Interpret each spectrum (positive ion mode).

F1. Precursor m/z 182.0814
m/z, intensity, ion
119.049, 11.1, C8H7O+ (CH5NO2 lost)
121.028, 100.0, C7H5O2+ (C2H7NO lost)
123.044, 15.2, C7H7O2+ (C2H5NO lost)
136.076, 44.8, C8H10NO+ (CH2O2 lost)
147.044, 8.9, C9H7O2+ (H2O + NH3 lost)
164.071, 4.6, C9H10NO2+ (H2O lost)
165.055, 22.2, C9H9O3+ (NH3 lost)
182.081, 23.3, precursor
What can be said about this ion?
The ion is C9H12NO3+. Eluted at 31 s.

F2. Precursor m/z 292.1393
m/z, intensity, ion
84.081, 5.4, C5H10N+
85.029, 6.4, C4H5O2+
85.065, 4.3, C5H9O+
95.049, 4.5, C6H7O+
112.076, 100.0, C6H10NO+
113.060, 12.7, C6H9O2+
130.086, 26.3, C6H12NO2+
Annotation?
The ion is C12H22NO7+. Eluted at 31 s.

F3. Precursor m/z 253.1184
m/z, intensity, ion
84.045, 12.1, C4H6NO+
107.049, 100.0, C7H7O+
130.050, 43.5, C5H8NO3+
147.076, 18.8, C5H11N2O3+
253.118, 10.1, precursor
Annotation?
C12H17N2O4+; most likely C12H16N2O4 as [M+H]+. No structure assigned. Class: Carboxylic acids and derivatives. Eluted at 32 s.
Ranked candidates for C12H16N2O4 [M+H]+: NC(CCC(=O)NCc1ccc(O)cc1)C(=O)O: 0.42; NC(CCC(=O)NCc1ccccc1O)C(=O)O: 0.07; not listed: 0.51

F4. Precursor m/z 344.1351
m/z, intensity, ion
81.034, 17.5, C5H5O+
85.029, 7.0, C4H5O2+
99.044, 8.8, C5H7O2+
121.028, 100.0, C7H5O2+
129.037, 5.4, 
147.047, 7.0, 
165.055, 22.4, C9H9O3+
182.081, 64.1, C9H12NO3+
What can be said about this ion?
C15H22NO8+; most likely C15H21NO8 as [M+H]+. No structure assigned. Eluted at 33 s.
Ranked candidates for C15H21NO8 [M+H]+: O=C(NCCO)c1ccccc1OC1OC(CO)C(O)C(O)C1O (in silico): 0.11; not listed: 0.89

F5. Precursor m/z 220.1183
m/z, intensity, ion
85.065, 8.5, C5H9O+
90.055, 100.0, C3H8NO2+
98.024, 8.6, C4H4NO2+
103.075, 7.8, C5H11O2+ (*C(O)C(C)(C)CO)
116.034, 18.0, C4H6NO3+ (*C(=O)NCCC(=O)O)
124.076, 15.1, C7H10NO+ (C2H8O4 lost)
142.086, 7.8, C7H12NO2+ (C2H6O3 lost)
184.097, 30.8, C9H14NO3+ (2 H2O lost)
202.107, 42.1, C9H16NO4+ (H2O lost)
220.118, 36.5, precursor
Best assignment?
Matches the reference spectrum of pantothenic acid. Formula C9H17NO5, ion [M+H]+, structure CC(C)(CO)C(O)C(=O)NCCC(=O)O. (Organic oxygen compounds > Organooxygen compounds). Eluted at 33 s.

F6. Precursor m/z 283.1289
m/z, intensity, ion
84.044, 5.5, C4H6NO+
130.050, 25.5, C5H8NO3+
137.060, 100.0, C8H9O2+
147.076, 21.1, C5H11N2O3+
283.129, 4.8, precursor
Which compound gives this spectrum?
C13H19N2O5+; most likely C13H18N2O5 as [M+H]+. No structure assigned. Class: Carboxylic acids and derivatives. Eluted at 33 s.
Ranked candidates for C13H18N2O5 [M+H]+: COc1cc(CNC(CCC(N)=O)C(=O)O)ccc1O: 0.13; COc1cc(CNC(=O)CCC(N)C(=O)O)ccc1O (in silico): 0.06; not listed: 0.81

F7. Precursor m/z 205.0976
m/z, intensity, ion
118.065, 10.1, C8H8N+ (C3H5NO2 lost)
132.081, 5.3, C9H10N+ (C2H3NO2 lost)
144.081, 13.4, C10H10N+ (CH3NO2 lost)
146.060, 80.8, C9H8NO+ (C2H5NO lost)
159.092, 8.4, C10H11N2+ (CH2O2 lost)
170.060, 4.8, C11H8NO+ (H2O + NH3 lost)
188.071, 100.0, C11H10NO2+ (NH3 lost)
Annotation?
Putatively Tryptophan (C11H12N2O2, [M+H]+): NC(Cc1c[nH]c2ccccc12)C(=O)O Alternative with the same formula: O=C(O)CNCc1c[nH]c2ccccc12. Belongs to Organoheterocyclic compounds / Indoles and derivatives. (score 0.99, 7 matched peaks). Eluted at 70 s.

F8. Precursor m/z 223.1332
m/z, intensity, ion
83.049, 16.1, C5H7O+
91.054, 16.1, C7H7+
93.070, 74.6, C7H9+
95.049, 10.3, C6H7O+
121.065, 100.0, C8H9O+
127.076, 12.5, C7H11O2+ (C6H8O lost)
149.096, 18.2, 
159.117, 16.6, C12H15+ (CH2O2 + H2O lost)
205.123, 14.1, C13H17O2+ (H2O lost)
223.133, 16.0, precursor
Which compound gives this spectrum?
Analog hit: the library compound | CC(=O)CCCCC(=O)CCCCC(=O)O | [M+H-H2O]+ | delta +12.0000 | +C. That gives C13H19O3+. The formula is firmer than the structure. Eluted at 85 s.

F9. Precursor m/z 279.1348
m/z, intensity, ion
84.045, 6.2, C4H6NO+
102.037, 12.3, 
105.070, 10.4, C8H9+
130.050, 27.3, C5H8NO3+
131.063, 11.1, 
132.048, 5.8, 
133.065, 100.0, C9H9O+
147.076, 19.3, C5H11N2O3+
149.074, 38.1, 
261.127, 10.8, 
Which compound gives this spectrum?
C14H19N2O4+; most likely C14H18N2O4 as [M+H]+. No structure assigned. Class: Carboxylic acids and derivatives. Eluted at 86 s.
Ranked candidates for C14H18N2O4 [M+H]+: NC(=O)CCC(NCC=Cc1ccc(O)cc1)C(=O)O (in silico): 0.08; NC(CCC(=O)NC1CCOc2ccccc21)C(=O)O (in silico): 0.05; not listed: 0.87

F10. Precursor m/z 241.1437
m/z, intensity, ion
83.049, 6.2, C5H7O+
91.054, 7.8, C7H7+
93.070, 50.1, C7H9+
121.065, 100.0, C8H9O+
127.075, 8.3, C7H11O2+
139.075, 4.3, C8H11O2+
159.117, 11.4, C12H15+ (CH6O4 lost)
205.122, 9.3, C13H17O2+ (2 H2O lost)
What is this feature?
C13H21O4+; most likely C13H20O4 as [M+H]+. No structure assigned. Eluted at 87 s.

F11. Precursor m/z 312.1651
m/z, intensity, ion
85.029, 100.0, C4H5O2+
87.080, 23.9, C5H11O+
91.039, 7.3, C3H7O3+
97.028, 26.8, C5H5O2+
99.044, 6.6, C5H7O2+
109.028, 9.7, C6H5O2+
127.039, 37.7, C6H7O3+
145.050, 56.7, C6H9O4+
163.060, 5.6, C6H11O5+
Annotation?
C12H26NO8+; most likely C12H22O8 as [M+NH4]+. No structure assigned. Eluted at 88 s.

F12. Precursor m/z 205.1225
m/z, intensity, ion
91.054, 6.3, C7H7+
93.070, 39.9, C7H9+
121.065, 100.0, C8H9O+ (C5H8O lost)
159.117, 4.3, C12H15+ (CH2O2 lost)
205.122, 17.6, precursor
Best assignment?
The ion is C13H17O2+. Eluted at 90 s.

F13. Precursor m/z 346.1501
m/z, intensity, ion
85.029, 100.0, C4H5O2+
97.029, 21.5, C5H5O2+
107.049, 86.9, C7H7O+
127.039, 32.8, C6H7O3+
145.049, 41.7, C6H9O4+
149.060, 43.4, C9H9O2+
167.070, 16.3, C9H11O3+
180.087, 21.7, C6H14NO5+
215.070, 16.5, C13H11O3+
233.080, 7.4, C13H13O4+
Annotation?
The ion is C15H24NO8+. Class: Organooxygen compounds. Eluted at 91 s.

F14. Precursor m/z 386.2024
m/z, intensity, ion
85.029, 100.0, C4H5O2+
97.028, 58.0, C5H5O2+
115.039, 34.7, C5H7O3+
127.039, 40.2, C6H7O3+
133.050, 45.0, C5H9O4+
145.050, 77.5, C6H9O4+
163.060, 14.6, C6H11O5+
199.060, 4.4, C9H11O5+
237.133, 5.8, C10H21O6+
259.081, 11.2, 
Annotation?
C15H32NO10+; most likely C15H28O10 as [M+NH4]+. No structure assigned. Eluted at 91 s.
Ranked candidates for C15H28O10 [M+NH4]+: CCCCOC1OC(COC2OCC(O)C(O)C2O)C(O)C(O)C1O (in silico): 0.07; CCC(C)OC1OC(COC2OCC(O)C(O)C2O)C(O)C(O)C1O (in silico): 0.05; CC(C)COC1OC(COC2OCC(O)C(O)C2O)C(O)C(O)C1O (in silico): 0.04; not listed: 0.84

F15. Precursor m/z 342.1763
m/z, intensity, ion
81.070, 4.2, C6H9+
85.029, 6.1, C4H5O2+
99.081, 17.6, C6H11O+
109.065, 10.3, C7H9O+
117.091, 100.0, C6H13O2+
127.075, 43.9, C7H11O2+
163.097, 15.4, C7H15O4+
Which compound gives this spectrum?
C13H28NO9+; most likely C13H24O9 as [M+NH4]+. No structure assigned. Class: Fatty Acyls. Eluted at 94 s.

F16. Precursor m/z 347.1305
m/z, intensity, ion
185.078, 13.9, C7H14NaO4+
203.052, 13.5, C6H12NaO6+
285.131, 5.6, C12H22NaO6+ (CH2O3 lost)
301.126, 100.0, C12H22NaO7+ (CH2O2 lost)
347.131, 92.0, precursor
Annotation?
C13H24NaO9+; most likely C13H24O9 as [M+Na]+. No structure assigned. Eluted at 95 s.
Ranked candidates for C13H24O9 [M+Na]+: O=C(O)C(O)CCCCCOC1OC(CO)C(O)C(O)C1O (in silico): 0.11; not listed: 0.89

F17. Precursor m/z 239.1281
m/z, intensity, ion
81.070, 49.7, C6H9+
83.049, 20.2, C5H7O+
91.054, 19.1, C7H7+
93.070, 38.9, C7H9+
109.065, 24.6, C7H9O+
137.060, 78.5, C8H9O2+
173.096, 17.9, C12H13O+ (CH6O3 lost)
175.112, 24.0, C12H15O+ (CH2O2 + H2O lost)
221.117, 29.0, C13H17O3+ (H2O lost)
239.128, 100.0, precursor
Which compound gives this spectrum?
C13H19O4+; most likely C13H18O4 as [M+H]+. No structure assigned. Eluted at 99 s.

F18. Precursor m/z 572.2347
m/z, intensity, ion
85.029, 5.1, C4H5O2+
137.060, 100.0, C8H9O2+
191.071, 5.5, C11H11O3+
277.086, 4.5, C18H13O3+
297.112, 5.3, C18H17O4+
309.112, 14.9, C19H17O4+
315.121, 4.8, 
327.122, 10.9, 
345.134, 28.3, C19H21O6+
What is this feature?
C26H38NO13+; most likely C26H34O13 as [M+NH4]+. No structure assigned. Eluted at 100 s.
Ranked candidates for C26H34O13 [M+NH4]+: COc1cc(C2OCC(O)(Cc3ccc(OC4OC(CO)C(O)C(O)C4O)c(OC)c3)C2(O)CO)ccc1O: 0.06; COc1cc(CC2(O)COC(c3ccc(OC4OC(CO)C(O)C(O)C4O)c(OC)c3)C2(O)CO)ccc1O: 0.04; not listed: 0.90

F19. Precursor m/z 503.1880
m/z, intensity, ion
81.034, 16.1, C5H5O+
85.028, 12.4, C4H5O2+
97.028, 5.4, C5H5O2+
99.044, 5.9, C5H7O2+
191.082, 5.0, C10H11N2O2+
207.077, 100.0, C10H11N2O3+
305.113, 4.7, C15H17N2O5+
323.124, 56.0, C15H19N2O6+
341.135, 74.4, C15H21N2O7+
What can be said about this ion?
C21H31N2O12+; most likely C21H30N2O12 as [M+H]+. No structure assigned. Eluted at 101 s.

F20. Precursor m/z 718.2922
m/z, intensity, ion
119.049, 11.4, C8H7O+
131.049, 95.1, C9H7O+
133.065, 19.4, C9H9O+
137.060, 24.9, C8H9O2+
161.060, 100.0, C10H9O2+
163.076, 52.6, C10H11O2+
175.076, 12.3, C11H11O2+
179.070, 23.6, C10H11O3+
187.075, 12.5, C12H11O2+
311.127, 19.9, C19H19O4+
Identity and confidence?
C32H48NO17+; most likely C32H44O17 as [M+NH4]+. No structure assigned. Eluted at 110 s.
Ranked candidates for C32H44O17 [M+NH4]+: COc1cc(C=CCOC2OC(CO)C(O)C(O)C2O)ccc1OC(CO)C(O)c1ccc(OC2OC(CO)C(O)C(O)C2O)c(OC)c1: 0.14; COc1cc(C=CCO)ccc1OC(CO)C(OC1OC(CO)C(O)C(O)C1O)c1ccc(OC2OC(CO)C(O)C(O)C2O)c(OC)c1 (in silico): 0.03; not listed: 0.83

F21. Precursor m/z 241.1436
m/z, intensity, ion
83.049, 28.2, C5H7O+
91.054, 35.7, C7H7+
111.044, 18.2, C6H7O2+
121.065, 20.1, C8H9O+
121.101, 35.0, C9H13+
123.080, 100.0, C8H11O+
125.060, 23.7, C7H9O2+
139.076, 29.8, C8H11O2+
183.102, 22.4, C10H15O3+ (C3H6O lost)
241.144, 28.8, precursor
What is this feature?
C13H21O4+; most likely C13H20O4 as [M+H]+. No structure assigned. Eluted at 112 s.
Ranked candidates for C13H20O4 [M+H]+: CC(=O)C=CC1(O)C2(C)COC1(C)CC(O)C2: 0.29; CC(=O)C=CC1COC(CC(C)=O)CC1(C)O: 0.03; not listed: 0.68

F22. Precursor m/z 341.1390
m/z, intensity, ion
137.060, 100.0, C8H9O2+
187.075, 62.7, C12H11O2+
189.091, 33.8, C12H13O2+
217.086, 35.8, C13H13O3+
263.107, 24.6, C18H15O2+ (C2H6O3 lost)
270.089, 19.0, C16H14O4+•
279.102, 26.0, C18H15O3+ (C2H6O2 lost)
291.101, 55.6, C19H15O3+ (CH6O2 lost)
311.128, 23.0, C19H19O4+ (CH2O lost)
323.128, 49.7, C20H19O4+ (H2O lost)
What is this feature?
The ion is C20H21O5+. Eluted at 112 s.

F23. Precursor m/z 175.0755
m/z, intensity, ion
105.070, 7.5, C8H9+ (C3H2O2 lost)
115.054, 23.8, C9H7+ (C2H4O2 lost)
117.070, 6.1, C9H9+ (C2H2O2 lost)
119.086, 36.5, C9H11+ (C2O2 lost)
130.032, 4.3, 
133.101, 35.6, 
143.049, 15.8, C10H7O+ (CH4O lost)
147.117, 7.3, 
160.052, 51.7, C10H8O2+•
175.075, 100.0, precursor
What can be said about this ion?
The ion is C11H11O2+. Eluted at 114 s.
Ranked candidates: Dehydrozingerone, COc1cc(C=CC(C)=O)ccc1O as [M+H-H2O]+: 0.27; 8-Methoxynaphthalene-1-ol, COc1cccc2cccc(O)c12 as [M+H]+: 0.06; not listed: 0.67

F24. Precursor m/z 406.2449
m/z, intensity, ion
95.086, 6.4, C7H11+
105.070, 7.8, C8H9+
109.101, 9.8, C8H13+
119.086, 36.9, C9H11+
133.101, 37.0, C10H13+
147.117, 12.2, C11H15+
173.133, 10.4, C13H17+
175.148, 100.0, C13H19+
191.143, 44.6, C13H19O+
209.154, 7.0, C13H21O2+
Best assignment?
C19H36NO8+; most likely C19H32O8 as [M+NH4]+. No structure assigned. Eluted at 115 s.

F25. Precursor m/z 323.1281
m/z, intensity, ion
231.080, 26.8, C17H11O+ (C3H8O3 lost)
248.083, 18.9, C17H12O2+•
259.075, 13.4, C18H11O2+ (C2H8O2 lost)
263.107, 40.9, C18H15O2+ (C2H4O2 lost)
276.078, 20.9, C18H12O3+•
277.086, 14.4, C18H13O3+ (C2H6O lost)
291.101, 76.3, C19H15O3+ (CH4O lost)
292.109, 11.7, C19H16O3+•
308.104, 20.8, C19H16O4+•
323.127, 100.0, precursor
Identity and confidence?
The ion is C20H19O4+. Eluted at 115 s.

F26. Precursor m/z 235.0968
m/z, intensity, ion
143.049, 11.8, C10H7O+ (C3H8O3 lost)
160.053, 13.0, C10H8O2+•
175.075, 100.0, C11H11O2+ (C2H4O2 lost)
187.075, 37.0, C12H11O2+ (CH4O2 lost)
Best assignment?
The ion is C13H15O4+. Eluted at 117 s.
Ranked candidates for C13H16O5 [M+H-H2O]+: COc1cc(C2OCC3C(O)OCC23)ccc1O (in silico): 0.11; not listed: 0.89

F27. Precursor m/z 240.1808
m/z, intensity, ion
103.075, 100.0, C5H11O2+ (*CCOCCOC)
147.102, 16.2, C7H15O3+ (*CCOCCOCCOC)
223.154, 11.0, C10H23O5+ (NH3 lost)
What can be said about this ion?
C10H22O5, seen as [M+NH4]+; assigned to Tetraglyme, COCCOCCOCCOCCOC. Class: Organooxygen compounds. Eluted at 117 s.
Ranked candidates for C10H22O5 [M+NH4]+: Tetraglyme, COCCOCCOCCOCCOC: 0.97; not listed: 0.03

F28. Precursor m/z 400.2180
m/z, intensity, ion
85.029, 100.0, C4H5O2+
97.028, 59.9, C5H5O2+
109.028, 9.4, C6H5O2+
115.039, 35.6, C5H7O3+
127.039, 52.1, C6H7O3+
133.050, 34.6, C5H9O4+
145.050, 83.7, C6H9O4+
163.060, 19.2, C6H11O5+
241.071, 7.5, 
259.081, 9.0, 
Which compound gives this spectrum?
C16H34NO10+; most likely C16H30O10 as [M+NH4]+. No structure assigned. Class: Fatty Acyls. Eluted at 119 s.
Ranked candidates for C16H30O10 [M+NH4]+: CC(C)CCOC1OC(COC2OCC(O)C(O)C2O)C(O)C(O)C1O: 0.10; CCCCCOC1OC(COC2OCC(O)C(O)C2O)C(O)C(O)C1O (in silico): 0.08; not listed: 0.82

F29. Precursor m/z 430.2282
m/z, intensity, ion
85.029, 56.6, C4H5O2+
87.044, 27.4, C4H7O2+
97.029, 80.7, C5H5O2+
115.039, 77.8, C5H7O3+
119.107, 100.0, C6H15O2+
127.039, 31.2, C6H7O3+
133.050, 60.6, C5H9O4+
145.050, 32.3, C6H9O4+
241.071, 7.8, 
259.081, 10.1, 
Best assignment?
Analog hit: 3-Hexenylvicianoside | CCC=CCCOC1OC(COC2OCC(O)C(O)C2O)C(O)C(O)C1O | [M+NH4]+ | delta +18.0106 | +H2O. Ion formula C17H36NO11+. The formula is firmer than the structure. Eluted at 119 s.

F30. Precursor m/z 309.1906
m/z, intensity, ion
85.029, 10.2, C4H5O2+
111.117, 73.1, C8H15+
129.127, 100.0, C8H17O+
Annotation?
C14H29O7+; most likely C14H28O7 as [M+H]+. No structure assigned. Class: Fatty Acyls. Eluted at 124 s.

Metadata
Sample origin: Cucumis melo
Mass spectrometer: Q Exactive
This injection: material: leaf 2; treatment: Bacillus FZB42
Project: bacterized plants
Keywords: Bacterized plants
Repository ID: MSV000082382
